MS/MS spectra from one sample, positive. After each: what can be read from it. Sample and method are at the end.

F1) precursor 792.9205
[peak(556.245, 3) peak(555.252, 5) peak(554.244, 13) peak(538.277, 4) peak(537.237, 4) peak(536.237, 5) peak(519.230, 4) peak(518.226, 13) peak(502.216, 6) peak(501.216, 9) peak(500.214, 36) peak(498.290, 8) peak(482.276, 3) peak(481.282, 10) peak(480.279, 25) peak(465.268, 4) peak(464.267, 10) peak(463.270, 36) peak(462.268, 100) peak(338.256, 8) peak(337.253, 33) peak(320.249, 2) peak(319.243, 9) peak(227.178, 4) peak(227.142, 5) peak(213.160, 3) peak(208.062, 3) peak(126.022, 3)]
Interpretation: No confident match or formula. Retention 4.3 min.

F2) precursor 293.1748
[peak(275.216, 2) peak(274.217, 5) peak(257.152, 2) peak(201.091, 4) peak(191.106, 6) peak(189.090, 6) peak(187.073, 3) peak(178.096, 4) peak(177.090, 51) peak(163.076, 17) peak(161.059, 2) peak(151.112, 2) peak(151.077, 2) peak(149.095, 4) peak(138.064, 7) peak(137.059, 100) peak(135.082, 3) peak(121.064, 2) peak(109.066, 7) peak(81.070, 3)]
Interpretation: C17H25O4+; most likely C17H24O4 as [M+H]+. No structure assigned. Retention 4.4 min.
Fragment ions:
  109.066 = C7H9O+
  137.059 = C8H9O2+
  163.076 = C10H11O2+
  177.090 = C11H13O2+
  189.090 = C12H13O2+
  191.106 = C12H15O2+
Candidates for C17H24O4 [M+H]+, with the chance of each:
  Cc1cc(O)cc2c1OC(C)(CCCC(C)C(=O)O)CC2 0.12
  Cc1cc(O)cc2c1OC(C)(CCC=C(CO)CO)CC2 0.07
  none of these 0.81

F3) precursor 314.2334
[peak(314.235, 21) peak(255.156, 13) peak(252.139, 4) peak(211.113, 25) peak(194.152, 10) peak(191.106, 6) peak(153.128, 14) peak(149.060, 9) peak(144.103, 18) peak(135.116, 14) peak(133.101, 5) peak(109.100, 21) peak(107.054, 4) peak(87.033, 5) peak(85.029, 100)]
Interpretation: Fragments are those of a acylcarnitine. Mass fits CAR 10:1, C17H31NO4, as [M+H]+. Retention 4.5 min.
Fragment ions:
  85.029 = C4H5O2+
  109.100 = C8H13+
  133.101 = C10H13+
  135.116 = C10H15+
  144.103 = C7H14NO2+
  149.060 = C9H9O2+
  153.128 = C10H17O+
  314.235 = C17H32NO4+ (precursor)

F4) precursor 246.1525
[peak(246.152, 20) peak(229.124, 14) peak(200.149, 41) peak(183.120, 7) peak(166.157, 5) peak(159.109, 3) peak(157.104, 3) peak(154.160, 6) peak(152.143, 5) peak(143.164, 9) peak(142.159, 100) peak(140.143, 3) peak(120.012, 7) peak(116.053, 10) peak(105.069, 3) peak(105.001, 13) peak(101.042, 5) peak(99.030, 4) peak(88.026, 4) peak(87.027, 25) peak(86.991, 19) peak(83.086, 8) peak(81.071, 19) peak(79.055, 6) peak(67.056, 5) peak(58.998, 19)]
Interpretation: Composition C12H24NO2S+; not identified further. Likely class: Carboxylic acids and derivatives. Retention 4.7 min.
Fragment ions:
  67.056 = C5H7+
  79.055 = C6H7+
  81.071 = C6H9+
  83.086 = C6H11+
  86.991 = C3H3OS+
  87.027 = C4H7S+
  101.042 = C5H9S+
  105.001 = C3H5O2S+
  116.053 = C5H10NS+
  120.012 = C3H6NO2S+
  142.159 = C9H20N+
  152.143 = C10H18N+ (C2H6O2S lost)
  154.160 = C10H20N+ (C2H4O2S lost)
  183.120 = C11H19S+ (CH5NO2 lost)
  200.149 = C11H22NS+ (CH2O2 lost)
  229.124 = C12H21O2S+ (NH3 lost)
  246.152 = C12H24NO2S+ (precursor)

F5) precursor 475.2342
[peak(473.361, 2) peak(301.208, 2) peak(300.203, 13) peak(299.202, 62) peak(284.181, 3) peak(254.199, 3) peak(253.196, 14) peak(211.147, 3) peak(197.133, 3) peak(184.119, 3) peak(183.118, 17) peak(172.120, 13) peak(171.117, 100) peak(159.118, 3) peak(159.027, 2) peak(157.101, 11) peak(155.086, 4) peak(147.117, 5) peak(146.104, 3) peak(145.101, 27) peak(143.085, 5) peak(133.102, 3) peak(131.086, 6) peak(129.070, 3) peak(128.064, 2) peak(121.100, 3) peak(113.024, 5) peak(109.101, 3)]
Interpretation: C26H35O8+; most likely C26H34O8 as [M+H]+. No structure assigned. Retention 4.7 min.
Fragment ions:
  113.024 = C5H5O3+
  131.086 = C10H11+
  143.085 = C11H11+
  145.101 = C11H13+
  147.117 = C11H15+
  157.101 = C12H13+
  171.117 = C13H15+
  183.118 = C14H15+
  253.196 = C19H25+
  299.202 = C20H27O2+

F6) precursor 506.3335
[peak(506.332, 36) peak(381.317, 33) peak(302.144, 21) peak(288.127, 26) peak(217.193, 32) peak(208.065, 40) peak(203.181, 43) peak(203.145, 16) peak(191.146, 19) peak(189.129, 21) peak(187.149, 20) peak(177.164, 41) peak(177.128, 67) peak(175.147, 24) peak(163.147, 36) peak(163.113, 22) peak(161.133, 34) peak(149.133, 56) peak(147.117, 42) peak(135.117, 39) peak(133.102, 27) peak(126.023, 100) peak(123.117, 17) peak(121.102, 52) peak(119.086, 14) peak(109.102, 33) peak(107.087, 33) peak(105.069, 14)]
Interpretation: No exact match. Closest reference: Tauro-Obeticholic acid, CCC1C(O)C2C3CCC(C(C)CCC(=O)NCCS(=O)(=O)O)C3(C)CCC2C2(C)CCC(O)CC12 ([M+H-2H2O]+ 492.3142), shifted by +14.0157 (+CH2). Ion formula C29H48NO4S+. Likely change: one more CH2 (methylated form or homolog). The link is tentative. Retention 5.9 min.
Fragment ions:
  107.087 = C8H11+
  109.102 = C8H13+
  119.086 = C9H11+
  121.102 = C9H13+
  123.117 = C9H15+
  126.023 = C2H8NO3S+
  133.102 = C10H13+
  135.117 = C10H15+
  147.117 = C11H15+
  149.133 = C11H17+
  161.133 = C12H17+
  163.113 = C11H15O+
  163.147 = C12H19+
  175.147 = C13H19+
  177.128 = C12H17O+
  177.164 = C13H21+
  187.149 = C14H19+
  191.146 = C10H23OS+
  208.065 = C7H14NO4S+
  217.193 = C16H25+
  302.144 = C14H24NO4S+
  506.332 = C29H48NO4S+ (precursor)

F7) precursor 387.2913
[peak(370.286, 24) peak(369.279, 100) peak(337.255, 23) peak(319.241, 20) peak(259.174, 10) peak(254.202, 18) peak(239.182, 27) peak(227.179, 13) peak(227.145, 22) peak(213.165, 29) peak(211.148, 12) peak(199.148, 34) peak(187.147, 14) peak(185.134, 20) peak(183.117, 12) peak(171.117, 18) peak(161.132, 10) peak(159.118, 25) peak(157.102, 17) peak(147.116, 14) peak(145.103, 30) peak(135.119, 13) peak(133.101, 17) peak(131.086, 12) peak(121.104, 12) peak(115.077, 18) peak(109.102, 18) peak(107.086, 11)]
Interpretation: Composition C25H39O3+; not identified further. Likely class: Steroids and steroid derivatives. Retention 6.0 min.
Fragment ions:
  107.086 = C8H11+
  109.102 = C8H13+
  115.077 = C6H11O2+
  131.086 = C10H11+
  133.101 = C10H13+
  135.119 = C10H15+
  145.103 = C11H13+
  147.116 = C11H15+
  157.102 = C12H13+
  159.118 = C12H15+
  161.132 = C12H17+
  171.117 = C13H15+
  183.117 = C14H15+
  185.134 = C14H17+
  187.147 = C14H19+
  199.148 = C15H19+
  211.148 = C16H19+
  213.165 = C16H21+
  227.145 = C16H19O+
  227.179 = C17H23+
  239.182 = C18H23+
  319.241 = C24H31+ (CH8O3 lost)
  337.255 = C24H33O+ (CH6O2 lost)
  369.279 = C25H37O2+ (H2O lost)

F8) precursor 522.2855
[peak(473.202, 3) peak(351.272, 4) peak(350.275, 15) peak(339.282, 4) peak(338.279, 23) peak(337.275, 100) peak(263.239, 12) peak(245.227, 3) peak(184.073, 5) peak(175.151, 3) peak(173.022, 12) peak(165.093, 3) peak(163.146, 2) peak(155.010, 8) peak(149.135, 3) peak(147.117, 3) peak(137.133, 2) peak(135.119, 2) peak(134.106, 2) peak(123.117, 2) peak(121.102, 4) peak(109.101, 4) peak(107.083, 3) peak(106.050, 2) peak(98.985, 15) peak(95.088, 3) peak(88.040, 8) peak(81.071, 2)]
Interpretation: Composition C24H45NO9P+; not identified further. Likely class: Glycerophospholipids. Retention 6.2 min.
Fragment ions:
  88.040 = C3H6NO2+
  98.985 = H4O4P+
  155.010 = C3H8O5P+
  184.073 = C5H15NO4P+
  263.239 = C18H31O+
  337.275 = C21H37O3+
  351.272 = C18H39O6+

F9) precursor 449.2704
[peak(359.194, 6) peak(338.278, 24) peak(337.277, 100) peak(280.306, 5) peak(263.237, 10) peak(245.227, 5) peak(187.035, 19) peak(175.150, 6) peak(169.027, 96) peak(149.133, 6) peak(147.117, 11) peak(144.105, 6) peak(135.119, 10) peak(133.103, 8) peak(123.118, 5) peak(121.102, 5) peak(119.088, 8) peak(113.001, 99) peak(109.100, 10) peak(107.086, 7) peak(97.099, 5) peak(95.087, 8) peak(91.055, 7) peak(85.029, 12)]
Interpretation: C22H42O7P+; most likely C22H41O7P as [M+H]+. No structure assigned. Likely class: Glycerophospholipids. Retention 6.8 min.
Fragment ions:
  85.029 = C4H5O2+
  91.055 = C7H7+
  95.087 = C7H11+
  107.086 = C8H11+
  109.100 = C8H13+
  113.001 = CH6O4P+
  121.102 = C9H13+
  123.118 = C9H15+
  133.103 = C10H13+
  135.119 = C10H15+
  147.117 = C11H15+
  149.133 = C11H17+
  175.150 = C13H19+
  187.035 = C4H12O6P+
  245.227 = C18H29+
  263.237 = C18H31O+
  337.277 = C21H37O3+
Candidates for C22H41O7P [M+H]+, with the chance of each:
  CCCCCC=CCC=CCCCCCCCC(=O)OCC(O)COP(=O)(O)OC 0.48
  CCCCCC=CCC=CCCCCCCCC(=O)OC(CO)COP(=O)(O)OC (in silico) 0.05
  none of these 0.47

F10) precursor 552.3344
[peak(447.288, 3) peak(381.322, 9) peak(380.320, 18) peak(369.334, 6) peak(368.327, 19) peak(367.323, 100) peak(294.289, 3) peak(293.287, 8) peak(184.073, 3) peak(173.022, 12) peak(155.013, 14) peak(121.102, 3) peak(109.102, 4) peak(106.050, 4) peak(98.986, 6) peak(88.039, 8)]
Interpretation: Composition C26H51NO9P+; not identified further. Retention 7.1 min.
Fragment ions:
  88.039 = C3H6NO2+
  98.986 = H4O4P+
  106.050 = C3H8NO3+
  293.287 = C20H37O+
  367.323 = C23H43O3+
  369.334 = C23H45O3+

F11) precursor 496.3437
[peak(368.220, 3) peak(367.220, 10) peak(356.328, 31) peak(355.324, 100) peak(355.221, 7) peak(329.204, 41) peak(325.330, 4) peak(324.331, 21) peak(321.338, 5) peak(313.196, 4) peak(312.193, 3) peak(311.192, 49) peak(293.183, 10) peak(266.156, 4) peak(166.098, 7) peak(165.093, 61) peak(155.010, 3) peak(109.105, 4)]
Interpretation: Lipid: LPE 19:0 (C24H50NO7P, [M+H]+). The spectrum gives chain length, not branching or attachment site. Retention 7.4 min.
Fragment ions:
  165.093 = C10H13O2+
  355.221 = C16H36O6P+
  355.324 = C22H43O3+

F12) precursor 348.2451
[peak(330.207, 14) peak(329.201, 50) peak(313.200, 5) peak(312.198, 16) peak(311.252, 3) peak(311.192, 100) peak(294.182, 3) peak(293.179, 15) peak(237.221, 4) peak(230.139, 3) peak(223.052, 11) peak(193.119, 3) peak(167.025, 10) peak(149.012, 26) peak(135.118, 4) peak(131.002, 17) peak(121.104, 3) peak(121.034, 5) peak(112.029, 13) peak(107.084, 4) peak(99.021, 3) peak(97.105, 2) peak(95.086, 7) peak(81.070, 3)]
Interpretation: Not annotated. Retention 7.4 min.

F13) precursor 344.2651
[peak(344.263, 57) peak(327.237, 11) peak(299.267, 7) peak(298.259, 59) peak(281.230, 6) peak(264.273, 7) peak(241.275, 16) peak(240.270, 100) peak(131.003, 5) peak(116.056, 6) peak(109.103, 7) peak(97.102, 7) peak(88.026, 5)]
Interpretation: C19H38NO2S+; most likely C19H37NO2S as [M+H]+. No structure assigned. Likely class: Carboxylic acids and derivatives. Retention 7.5 min.
Fragment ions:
  97.102 = C7H13+
  109.103 = C8H13+
  240.270 = C16H34N+
  281.230 = C18H33S+ (CH5NO2 lost)
  298.259 = C18H36NS+ (CH2O2 lost)
  327.237 = C19H35O2S+ (NH3 lost)
  344.263 = C19H38NO2S+ (precursor)
Candidates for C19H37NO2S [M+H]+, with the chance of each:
  CCCCCCCCCCCCCCCC1NC(C(=O)O)CS1 (in silico) 0.21
  none of these 0.79

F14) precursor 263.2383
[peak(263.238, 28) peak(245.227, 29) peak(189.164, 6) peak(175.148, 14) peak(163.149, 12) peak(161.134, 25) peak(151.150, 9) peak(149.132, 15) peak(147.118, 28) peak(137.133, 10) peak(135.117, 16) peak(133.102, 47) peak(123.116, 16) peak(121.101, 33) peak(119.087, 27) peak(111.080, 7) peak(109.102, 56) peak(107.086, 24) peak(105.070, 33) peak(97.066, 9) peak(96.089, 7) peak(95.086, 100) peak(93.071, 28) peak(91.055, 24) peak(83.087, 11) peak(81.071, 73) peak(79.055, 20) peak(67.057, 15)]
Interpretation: Composition C18H31O+; not identified further. Likely class: Fatty Acyls. Retention 7.7 min.
Fragment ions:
  79.055 = C6H7+
  81.071 = C6H9+
  83.087 = C6H11+
  91.055 = C7H7+
  93.071 = C7H9+
  95.086 = C7H11+
  97.066 = C6H9O+
  105.070 = C8H9+
  107.086 = C8H11+
  109.102 = C8H13+
  111.080 = C7H11O+
  119.087 = C9H11+
  121.101 = C9H13+
  123.116 = C9H15+
  133.102 = C10H13+
  135.117 = C10H15+
  137.133 = C10H17+
  147.118 = C11H15+
  149.132 = C11H17+
  151.150 = C11H19+
  161.134 = C12H17+
  163.149 = C12H19+
  175.148 = C13H19+ (C5H12O lost)
  189.164 = C14H21+ (C4H10O lost)
  245.227 = C18H29+ (H2O lost)
  263.238 = C18H31O+ (precursor)

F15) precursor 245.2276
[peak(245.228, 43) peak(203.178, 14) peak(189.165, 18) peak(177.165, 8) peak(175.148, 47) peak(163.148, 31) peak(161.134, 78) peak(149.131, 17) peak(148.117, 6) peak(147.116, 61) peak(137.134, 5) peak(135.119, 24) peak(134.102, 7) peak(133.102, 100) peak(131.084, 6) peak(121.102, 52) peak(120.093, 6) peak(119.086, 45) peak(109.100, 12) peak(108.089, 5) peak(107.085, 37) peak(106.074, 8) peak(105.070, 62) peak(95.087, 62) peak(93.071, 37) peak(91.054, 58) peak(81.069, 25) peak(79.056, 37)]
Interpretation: Composition C18H29+; not identified further. Retention 7.7 min.
Fragment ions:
  79.056 = C6H7+
  81.069 = C6H9+
  91.054 = C7H7+
  93.071 = C7H9+
  95.087 = C7H11+
  105.070 = C8H9+
  107.085 = C8H11+
  109.100 = C8H13+
  119.086 = C9H11+
  121.102 = C9H13+
  131.084 = C10H11+
  133.102 = C10H13+
  135.119 = C10H15+
  137.134 = C10H17+
  147.116 = C11H15+ (C7H14 lost)
  161.134 = C12H17+ (C6H12 lost)
  163.148 = C12H19+ (C6H10 lost)
  175.148 = C13H19+ (C5H10 lost)
  177.165 = C13H21+ (C5H8 lost)
  189.165 = C14H21+ (C4H8 lost)
  203.178 = C15H23+ (C3H6 lost)
  245.228 = C18H29+ (precursor)

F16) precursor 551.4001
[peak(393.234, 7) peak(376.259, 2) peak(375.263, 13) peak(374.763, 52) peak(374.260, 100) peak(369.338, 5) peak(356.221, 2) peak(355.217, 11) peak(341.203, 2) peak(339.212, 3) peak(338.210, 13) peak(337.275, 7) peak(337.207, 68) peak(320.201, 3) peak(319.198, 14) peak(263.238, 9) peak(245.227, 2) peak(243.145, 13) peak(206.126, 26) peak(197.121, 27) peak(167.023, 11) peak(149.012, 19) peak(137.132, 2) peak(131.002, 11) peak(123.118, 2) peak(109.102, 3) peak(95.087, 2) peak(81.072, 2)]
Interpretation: No confident match or formula. Retention 7.7 min.

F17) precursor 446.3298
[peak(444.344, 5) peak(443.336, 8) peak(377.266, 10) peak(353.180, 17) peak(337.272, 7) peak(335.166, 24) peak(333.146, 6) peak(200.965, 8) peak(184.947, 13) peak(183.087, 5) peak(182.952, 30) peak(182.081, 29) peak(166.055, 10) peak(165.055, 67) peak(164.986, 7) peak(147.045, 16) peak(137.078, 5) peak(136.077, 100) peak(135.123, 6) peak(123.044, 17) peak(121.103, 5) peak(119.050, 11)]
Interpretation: Composition C27H44NO4+; not identified further. Likely class: Carboxylic acids and derivatives. Retention 7.7 min.
Fragment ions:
  119.050 = C8H7O+
  123.044 = C7H7O2+
  136.077 = C8H10NO+
  147.045 = C9H7O2+
  165.055 = C9H9O3+
  182.081 = C9H12NO3+
  337.272 = C21H37O3+
  377.266 = C23H37O4+ (C4H7N lost)

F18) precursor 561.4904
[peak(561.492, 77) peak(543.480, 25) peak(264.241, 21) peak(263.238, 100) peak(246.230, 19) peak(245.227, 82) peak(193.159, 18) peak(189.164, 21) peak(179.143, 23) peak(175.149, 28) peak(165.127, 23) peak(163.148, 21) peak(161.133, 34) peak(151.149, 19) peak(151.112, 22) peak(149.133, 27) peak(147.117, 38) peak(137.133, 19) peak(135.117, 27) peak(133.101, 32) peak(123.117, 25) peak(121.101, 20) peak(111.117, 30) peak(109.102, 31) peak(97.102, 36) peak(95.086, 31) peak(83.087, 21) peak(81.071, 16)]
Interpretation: Composition C36H65O4+; not identified further. Likely class: Fatty Acyls. Retention 8.1 min.
Fragment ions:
  81.071 = C6H9+
  83.087 = C6H11+
  95.086 = C7H11+
  97.102 = C7H13+
  109.102 = C8H13+
  111.117 = C8H15+
  121.101 = C9H13+
  123.117 = C9H15+
  133.101 = C10H13+
  135.117 = C10H15+
  137.133 = C10H17+
  147.117 = C11H15+
  149.133 = C11H17+
  151.112 = C10H15O+
  151.149 = C11H19+
  161.133 = C12H17+
  163.148 = C12H19+
  165.127 = C11H17O+
  175.149 = C13H19+
  179.143 = C12H19O+
  189.164 = C14H21+
  193.159 = C13H21O+
  245.227 = C18H29+
  263.238 = C18H31O+
  543.480 = C36H63O3+ (H2O lost)
  561.492 = C36H65O4+ (precursor)

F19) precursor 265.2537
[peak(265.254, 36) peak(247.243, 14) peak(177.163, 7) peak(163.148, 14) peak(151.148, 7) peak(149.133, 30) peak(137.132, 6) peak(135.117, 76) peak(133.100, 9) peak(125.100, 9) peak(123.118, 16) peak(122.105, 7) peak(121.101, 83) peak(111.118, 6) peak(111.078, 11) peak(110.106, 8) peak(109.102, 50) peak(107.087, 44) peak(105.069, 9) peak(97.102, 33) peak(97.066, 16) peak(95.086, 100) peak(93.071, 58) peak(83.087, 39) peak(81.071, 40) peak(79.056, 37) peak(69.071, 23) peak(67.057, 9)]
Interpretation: Composition C18H33O+; not identified further. Retention 8.1 min.
Fragment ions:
  69.071 = C5H9+
  79.056 = C6H7+
  81.071 = C6H9+
  83.087 = C6H11+
  93.071 = C7H9+
  95.086 = C7H11+
  97.066 = C6H9O+
  97.102 = C7H13+
  105.069 = C8H9+
  107.087 = C8H11+
  109.102 = C8H13+
  111.118 = C8H15+
  121.101 = C9H13+
  123.118 = C9H15+
  133.100 = C10H13+
  135.117 = C10H15+
  137.132 = C10H17+
  149.133 = C11H17+
  151.148 = C11H19+
  163.148 = C12H19+
  177.163 = C13H21+ (C5H12O lost)
  247.243 = C18H31+ (H2O lost)
  265.254 = C18H33O+ (precursor)

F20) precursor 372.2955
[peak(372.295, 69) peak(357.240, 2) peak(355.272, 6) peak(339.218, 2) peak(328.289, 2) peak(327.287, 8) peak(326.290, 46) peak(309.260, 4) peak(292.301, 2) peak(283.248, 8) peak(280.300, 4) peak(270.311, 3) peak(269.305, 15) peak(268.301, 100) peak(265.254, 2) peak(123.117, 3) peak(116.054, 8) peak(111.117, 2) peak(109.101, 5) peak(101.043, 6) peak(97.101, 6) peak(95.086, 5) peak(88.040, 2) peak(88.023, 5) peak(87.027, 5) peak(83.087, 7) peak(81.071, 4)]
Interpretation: C21H42NO2S+; most likely C21H41NO2S as [M+H]+. No structure assigned. Likely class: Carboxylic acids and derivatives. Retention 8.2 min.
Fragment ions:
  81.071 = C6H9+
  83.087 = C6H11+
  87.027 = C4H7S+
  88.023 = C3H6NS+
  95.086 = C7H11+
  97.101 = C7H13+
  101.043 = C5H9S+
  109.101 = C8H13+
  116.054 = C5H10NS+
  268.301 = C18H38N+
  283.248 = C18H35S+ (C3H7NO2 lost)
  309.260 = C20H37S+ (CH5NO2 lost)
  326.290 = C20H40NS+ (CH2O2 lost)
  372.295 = C21H42NO2S+ (precursor)
Candidates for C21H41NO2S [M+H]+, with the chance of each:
  CCCCCCCCCCCCCCCCCC1NC(C(=O)O)CS1 (in silico) 0.22
  none of these 0.78

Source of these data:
Organism: Mus musculus
Instrument: impact
Method: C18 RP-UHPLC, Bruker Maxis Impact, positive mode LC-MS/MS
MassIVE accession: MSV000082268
